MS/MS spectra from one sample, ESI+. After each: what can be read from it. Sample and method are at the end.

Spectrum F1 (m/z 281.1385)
[147.0651, 53][C6H11O4+]  [135.0806, 1000][C9H11O+]  [129.0546, 107][C6H9O3+]  [119.0856, 85][C9H11+]  [111.0441, 113][C6H7O2+]  [107.0856, 580][C8H11+]  [91.0391, 96][C3H7O3+]  [85.0286, 141][C4H5O2+]  [83.0494, 123][C5H7O+]  [81.0337, 44][C5H5O+]  [69.0339, 378][C4H5O+]  [61.0289, 130][C2H5O2+]  [57.0341, 166][C3H5O+].
-> Ion formula C15H21O5+; adduct and structure open. Confidence 1.00. tR 335 s.
Chance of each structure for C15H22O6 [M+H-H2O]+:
- Cc1ccc(C2OC(CO)C(O)C(C(O)CO)O2)cc1C, p=27%
- Cc1ccc(C2OCC(O)C(C(O)C(O)CO)O2)cc1C, p=9%
- Cc1ccc(C2OCC(O)C(C(O)C(O)CO)O2)c(C)c1, p=7%
- not listed, p=57%

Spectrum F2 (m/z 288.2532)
[288.2530, 193][C16H34NO3+ (precursor)]  [227.2008, 194][C14H27O2+]  [106.0863, 1000][C4H12NO2+]  [88.0758, 558][C4H10NO+]  [70.0656, 101][C4H8N+].
-> Lauryl diethanolamide, CCCCCCCCCCCC(=O)N(CCO)CCO or a close isomer (C16H33NO3, [M+H]+). Class: Fatty Acyls. Confidence 0.98. tR 336 s.
Chance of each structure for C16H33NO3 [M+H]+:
- Lauryl diethanolamide, CCCCCCCCCCCC(=O)N(CCO)CCO, p=16%
- not listed, p=84%

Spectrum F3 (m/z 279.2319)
[279.2319, 1000][C18H31O2+ (precursor)]  [261.2216, 200][C18H29O+]  [149.1328, 137][C11H17+]  [135.1171, 242][C10H15+]  [123.1170, 194][C9H15+]  [121.1011, 302][C9H13+]  [109.1012, 371][C8H13+]  [107.0857, 216][C8H11+]  [99.0804, 146][C6H11O+]  [95.0856, 604][C7H11+]  [93.0700, 232][C7H9+]  [81.0701, 736][C6H9+]  [69.0702, 288][C5H9+]  [67.0546, 467][C5H7+].
-> Ion formula C18H31O2+; adduct and structure open. Class: Fatty Acyls. Confidence 1.00. tR 338 s.

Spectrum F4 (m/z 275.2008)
[275.2007, 1000][C18H27O2+ (precursor)]  [215.1798, 121][C16H23+]  [183.1168, 127]  [173.1327, 122][C13H17+]  [161.1330, 126][C12H17+]  [145.1013, 131][C11H13+]  [133.1010, 216][C10H13+]  [131.0856, 149][C10H11+]  [119.0856, 224][C9H11+]  [105.0699, 193][C8H9+]  [95.0856, 165][C7H11+]  [91.0544, 365][C7H7+]  [79.0544, 134][C6H7+]  [67.0547, 156][C5H7+].
-> Ion formula C18H27O2+; adduct and structure open. Class: Fatty Acyls. Confidence 1.00. tR 342 s.

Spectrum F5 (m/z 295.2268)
[295.2256, 1000][C18H31O3+ (precursor)]  [277.2172, 447][C18H29O2+]  [139.1115, 143][C9H15O+]  [121.1011, 210][C9H13+]  [107.0854, 144][C8H11+]  [105.0697, 107][C8H9+]  [95.0853, 227][C7H11+]  [95.0490, 124][C6H7O+]  [93.0700, 280][C7H9+]  [83.0857, 138][C6H11+]  [81.0701, 326][C6H9+]  [79.0545, 184][C6H7+]  [69.0702, 210][C5H9+]  [67.0546, 194][C5H7+].
-> Ion formula C18H31O3+; adduct and structure open. Confidence 1.00. tR 345 s.

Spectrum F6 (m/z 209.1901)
[209.1902, 849][C14H25O+ (precursor)]  [141.1275, 1000][C9H17O+]  [123.1169, 136][C9H15+]  [121.1012, 151][C9H13+]  [113.0962, 257][C7H13O+]  [109.1014, 73][C8H13+]  [95.0856, 175][C7H11+]  [93.0700, 128][C7H9+]  [85.1014, 334][C6H13+]  [81.0701, 522][C6H9+]  [79.0545, 100][C6H7+]  [67.0547, 246][C5H7+]  [57.0704, 133][C4H9+]  [57.0340, 228][C3H5O+].
-> Ion formula C14H25O+; adduct and structure open. Confidence 1.00. tR 350 s.

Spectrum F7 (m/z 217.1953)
[217.1953, 1000][C16H25+ (precursor)]  [175.1482, 139][C13H19+]  [161.1324, 221][C12H17+]  [147.1171, 309][C11H15+]  [135.1169, 193][C10H15+]  [133.1013, 331][C10H13+]  [121.1011, 173][C9H13+]  [119.0857, 291][C9H11+]  [109.1012, 117][C8H13+]  [105.0700, 165][C8H9+]  [95.0856, 157][C7H11+]  [93.0699, 123][C7H9+]  [91.0542, 121][C7H7+]  [81.0701, 137][C6H9+].
-> Ion formula C16H25+; adduct and structure open. Confidence 1.00. tR 357 s.

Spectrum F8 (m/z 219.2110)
[219.2109, 1000][C16H27+ (precursor)]  [177.1639, 185][C13H21+]  [163.1484, 796][C12H19+]  [149.1320, 371][C11H17+]  [135.1167, 555][C10H15+]  [123.1169, 234][C9H15+]  [121.1013, 672][C9H13+]  [109.1012, 242][C8H13+]  [107.0856, 506][C8H11+]  [93.0702, 270][C7H9+]  [83.0857, 183][C6H11+]  [81.0701, 179][C6H9+]  [69.0702, 379][C5H9+]  [57.0703, 216][C4H9+].
-> Ion formula C16H27+; adduct and structure open. Confidence 1.00. tR 361 s.

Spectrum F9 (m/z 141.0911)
[141.0911, 1000][C8H13O2+ (precursor)]  [113.0599, 134][C6H9O2+]  [99.0441, 309][C5H7O2+]  [95.0856, 172][C7H11+]  [81.0702, 47][C6H9+]  [81.0337, 60][C5H5O+]  [71.0858, 57][C5H11+]  [71.0131, 424][C3H3O2+]  [69.0703, 60][C5H9+]  [68.9975, 201][C3HO2+]  [67.0546, 108][C5H7+]  [57.0704, 105][C4H9+]  [57.0340, 47][C3H5O+]  [55.0548, 52][C4H7+].
-> Ion formula C8H13O2+; adduct and structure open. Confidence 1.00. tR 367 s.

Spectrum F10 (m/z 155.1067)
[155.1067, 1000][C9H15O2+ (precursor)]  [131.9743, 87]  [113.9637, 170]  [113.0597, 359][C6H9O2+]  [99.0441, 238][C5H7O2+]  [81.0337, 68][C5H5O+]  [72.9374, 87]  [71.0495, 54][C4H7O+]  [71.0131, 611][C3H3O2+]  [69.0703, 88][C5H9+]  [68.9975, 205][C3HO2+]  [67.0546, 182][C5H7+]  [57.0704, 92][C4H9+]  [55.0548, 75][C4H7+].
-> C9H15O2+; most likely C9H14O2 as [M+H]+. No structure assigned. Confidence 0.94. tR 368 s.

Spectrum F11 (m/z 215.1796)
[215.1797, 1000][C16H23+ (precursor)]  [187.1480, 54][C14H19+]  [173.1326, 178][C13H17+]  [159.1169, 262][C12H15+]  [147.1171, 47][C11H15+]  [145.1012, 184][C11H13+]  [133.1013, 123][C10H13+]  [131.0856, 254][C10H11+]  [121.1013, 53][C9H13+]  [119.0857, 82][C9H11+]  [117.0700, 89][C9H9+]  [95.0856, 70][C7H11+]  [91.0543, 56][C7H7+]  [81.0702, 50][C6H9+].
-> Ion formula C16H23+; adduct and structure open. Confidence 1.00. tR 370 s.

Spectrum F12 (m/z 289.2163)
[289.2165, 1000][C19H29O2+ (precursor)]  [261.2215, 296][C18H29O+]  [177.1275, 339][C12H17O+]  [163.1119, 159][C11H15O+]  [161.1330, 135][C12H17+]  [147.1170, 125][C11H15+]  [121.0648, 182][C8H9O+]  [119.0855, 241][C9H11+]  [107.0856, 174][C8H11+]  [105.0700, 213][C8H9+]  [93.0700, 141][C7H9+]  [90.9768, 130]  [81.0700, 133][C6H9+]  [55.0548, 120][C4H7+].
-> Ion formula C19H29O2+; adduct and structure open. Confidence 1.00. tR 371 s.

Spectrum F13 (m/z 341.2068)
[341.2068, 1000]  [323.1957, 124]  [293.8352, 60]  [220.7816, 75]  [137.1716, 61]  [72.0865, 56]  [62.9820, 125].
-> No confident match or formula. tR 383 s.

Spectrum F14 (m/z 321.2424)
[321.2424, 1000][C20H33O3+ (precursor)]  [265.1788, 104]  [179.1429, 292][C12H19O+]  [177.8093, 36]  [152.8921, 36]  [151.1120, 410][C10H15O+]  [148.1140, 37]  [147.1167, 41][C11H15+]  [123.0805, 165][C8H11O+]  [119.0860, 41][C9H11+]  [97.9657, 35]  [95.0860, 40][C7H11+]  [69.0701, 57][C5H9+].
-> Ion formula C20H33O3+; adduct and structure open. Confidence 0.99. tR 386 s.

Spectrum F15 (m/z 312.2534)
[312.2534, 1000][C18H34NO3+ (precursor)]  [294.2430, 76][C18H32NO2+]  [270.2429, 369][C16H32NO2+]  [252.2324, 177][C16H30NO+]  [235.2064, 81][C16H27O+]  [135.1171, 60][C10H15+]  [133.1011, 63][C10H13+]  [114.1278, 96][C7H16N+]  [97.1011, 92][C7H13+]  [95.0857, 87][C7H11+]  [83.0856, 79][C6H11+]  [81.0701, 94][C6H9+]  [69.0703, 137][C5H9+]  [60.0449, 298][C2H6NO+].
-> Ion formula C18H34NO3+; adduct and structure open. Confidence 0.99. tR 392 s.

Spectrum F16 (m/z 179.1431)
[179.1429, 1000][C12H19O+ (precursor)]  [161.1326, 280][C12H17+]  [133.1011, 279][C10H13+]  [119.0856, 358][C9H11+]  [105.0701, 167][C8H9+]  [97.0649, 216][C6H9O+]  [95.0856, 603][C7H11+]  [93.0701, 201][C7H9+]  [91.0542, 291][C7H7+]  [83.0493, 226][C5H7O+]  [81.0701, 604][C6H9+]  [79.0545, 426][C6H7+]  [67.0547, 448][C5H7+]  [55.0548, 146][C4H7+].
-> Ion formula C12H19O+; adduct and structure open. Confidence 0.99. tR 392 s.

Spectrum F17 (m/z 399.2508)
[399.2505, 74][C18H40O7P+ (precursor)]  [299.1617, 293][C12H28O6P+ (piece *OP(=O)(OCCOCCCC)OCCOCCCC)]  [199.0730, 1000][C6H16O5P+]  [143.0105, 174][C2H8O5P+]  [125.0001, 58][C2H6O4P+]  [101.0962, 494][C6H13O+ (piece *CCOCCCC)]  [98.9843, 161][H4O4P+]  [83.0857, 336][C6H11+]  [59.0497, 86][C3H7O+]  [57.0704, 800][C4H9+ (piece *CCCC)]  [55.0548, 336][C4H7+].
-> Tri(butoxyethyl)phosphate, CCCCOCCOP(=O)(OCCOCCCC)OCCOCCCC; C18H39O7P, [M+H]+. No standard was run. Class: Organic phosphoric acids and derivatives. Confidence 0.97. tR 394 s.
Chance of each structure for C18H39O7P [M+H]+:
- Tri(butoxyethyl)phosphate, CCCCOCCOP(=O)(OCCOCCCC)OCCOCCCC, p=97%
- not listed, p=3%

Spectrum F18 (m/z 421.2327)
[421.2326, 1000][C18H39NaO7P+ (precursor)]  [321.1440, 321][C12H27NaO6P+]  [221.0553, 117][C6H15NaO5P+]  [203.0445, 66][C6H13NaO4P+]  [146.9819, 382][C2H5NaO4P+]  [141.0891, 18][C6H14NaO2+].
-> C18H39NaO7P+; most likely C18H39O7P as [M+Na]+. No structure assigned. Class: Organic phosphoric acids and derivatives. Confidence 1.00. tR 395 s.
Chance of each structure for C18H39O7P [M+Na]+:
- Tri(butoxyethyl)phosphate, CCCCOCCOP(=O)(OCCOCCCC)OCCOCCCC, p=17%
- not listed, p=83%

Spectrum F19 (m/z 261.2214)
[261.2214, 1000][C18H29O+ (precursor)]  [243.2111, 383][C18H27+]  [147.1167, 146][C11H15+]  [145.1015, 124][C11H13+]  [135.1168, 204][C10H15+]  [131.0857, 128][C10H11+]  [121.1012, 338][C9H13+]  [109.1014, 120][C8H13+]  [107.0855, 248][C8H11+]  [95.0856, 249][C7H11+]  [93.0700, 320][C7H9+]  [81.0701, 273][C6H9+]  [79.0544, 120][C6H7+]  [67.0546, 139][C5H7+].
-> Ion formula C18H29O+; adduct and structure open. Confidence 1.00. tR 408 s.

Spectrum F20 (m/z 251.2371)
[251.2372, 915][C17H31O+ (precursor)]  [135.1170, 224][C10H15+]  [125.0963, 1000][C8H13O+]  [121.1012, 222][C9H13+]  [109.1013, 241][C8H13+]  [97.1013, 318][C7H13+]  [95.0856, 566][C7H11+]  [83.0857, 225][C6H11+]  [83.0494, 260][C5H7O+]  [81.0701, 597][C6H9+]  [69.0703, 472][C5H9+]  [67.0547, 312][C5H7+]  [55.0548, 393][C4H7+]  [55.0184, 562][C3H3O+].
-> Ion formula C17H31O+; adduct and structure open. Confidence 1.00. tR 408 s.

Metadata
Source given for the study: environmental samples
Instrument: Q Exactive
Method: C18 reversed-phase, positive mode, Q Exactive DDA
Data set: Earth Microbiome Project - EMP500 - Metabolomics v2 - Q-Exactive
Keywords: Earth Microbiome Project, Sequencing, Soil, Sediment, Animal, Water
